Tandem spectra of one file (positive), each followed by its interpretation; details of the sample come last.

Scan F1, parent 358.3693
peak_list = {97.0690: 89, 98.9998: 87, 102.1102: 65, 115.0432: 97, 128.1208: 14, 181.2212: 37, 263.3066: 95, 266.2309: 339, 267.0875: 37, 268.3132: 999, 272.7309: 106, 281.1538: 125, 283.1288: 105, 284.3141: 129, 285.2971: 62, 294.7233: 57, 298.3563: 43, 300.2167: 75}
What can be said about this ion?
The ion is C22H48NO2+. Estimated probability 0.94. Observed at 14.8 min.

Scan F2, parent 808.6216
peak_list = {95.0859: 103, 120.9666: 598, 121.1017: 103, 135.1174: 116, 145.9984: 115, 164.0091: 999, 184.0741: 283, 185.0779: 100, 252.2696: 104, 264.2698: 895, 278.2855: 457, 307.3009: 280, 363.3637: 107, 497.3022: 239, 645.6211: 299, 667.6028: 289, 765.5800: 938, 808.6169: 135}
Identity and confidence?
The ion is C45H88NNaO7P+. Likely class: Glycerophospholipids. This ion alone may not settle the call. Estimated probability 0.90. Observed at 25.0 min.
Assigned peaks: 95.0859 = C7H11+; 121.1017 = C9H13+; 135.1174 = C10H15+; 145.9984 = C2H6NNaO3P+; 164.0091 = C2H8NNaO4P+; 252.2696 = C17H34N+; 264.2698 = C18H34N+; 278.2855 = C19H36N+; 307.3009 = C21H39O+; 363.3637 = C25H47O+; 497.3022 = C25H47NaO6P+; 645.6211 = C43H81O3+; 667.6028 = C43H80NaO3+; 765.5800 = C43H83NaO7P+; 808.6169 = C45H88NNaO7P+ (precursor)

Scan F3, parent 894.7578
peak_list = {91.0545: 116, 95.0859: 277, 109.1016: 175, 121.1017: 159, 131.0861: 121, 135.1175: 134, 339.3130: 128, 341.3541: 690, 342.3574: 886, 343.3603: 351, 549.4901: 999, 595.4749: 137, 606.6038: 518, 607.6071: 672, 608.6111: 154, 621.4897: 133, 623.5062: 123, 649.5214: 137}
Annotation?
The ion is C57H100NO6+. Likely class: Glycerolipids. Estimated probability 1.00. Observed at 27.0 min.
Assigned peaks: 91.0545 = C7H7+; 95.0859 = C7H11+; 109.1016 = C8H13+; 121.1017 = C9H13+; 131.0861 = C10H11+; 135.1175 = C10H15+; 549.4901 = C35H65O4+; 595.4749 = C39H63O4+; 607.6071 = C43H77N+•; 621.4897 = C41H65O4+; 623.5062 = C41H67O4+; 649.5214 = C43H69O4+

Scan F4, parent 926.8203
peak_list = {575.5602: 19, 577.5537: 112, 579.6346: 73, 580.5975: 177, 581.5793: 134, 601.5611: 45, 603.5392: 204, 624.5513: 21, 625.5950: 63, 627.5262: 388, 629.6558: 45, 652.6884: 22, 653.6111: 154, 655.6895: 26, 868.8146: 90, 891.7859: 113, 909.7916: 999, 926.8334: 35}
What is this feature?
The ion is C59H108NO6+. Likely class: Glycerolipids. Estimated probability 0.95. Observed at 28.0 min.
Assigned peaks: 580.5975 = C42H76+•; 603.5392 = C39H71O4+; 625.5950 = C43H77O2+; 627.5262 = C40H69NO4+•; 653.6111 = C41H81O5+; 868.8146 = C57H106NO4+; 891.7859 = C59H103O5+; 909.7916 = C59H105O6+

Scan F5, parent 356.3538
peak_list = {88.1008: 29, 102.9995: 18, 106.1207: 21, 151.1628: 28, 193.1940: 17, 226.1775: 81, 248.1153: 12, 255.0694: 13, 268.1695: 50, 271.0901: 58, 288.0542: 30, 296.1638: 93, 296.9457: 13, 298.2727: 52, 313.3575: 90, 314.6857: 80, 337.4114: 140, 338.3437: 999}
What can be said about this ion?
The ion is C22H46NO2+. Estimated probability 0.98. Observed at 32.9 min.
Assigned peaks: 338.3437 = C22H44NO+

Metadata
Species: Homo sapiens
Acquired on: LTQ Orbitrap Velos
Preparation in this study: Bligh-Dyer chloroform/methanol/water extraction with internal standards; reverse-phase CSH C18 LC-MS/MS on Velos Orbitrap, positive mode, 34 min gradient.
Sample: time: 48 h; strain: HEK293T; material: cells; treatment: viral protein orf9c plasmid
Data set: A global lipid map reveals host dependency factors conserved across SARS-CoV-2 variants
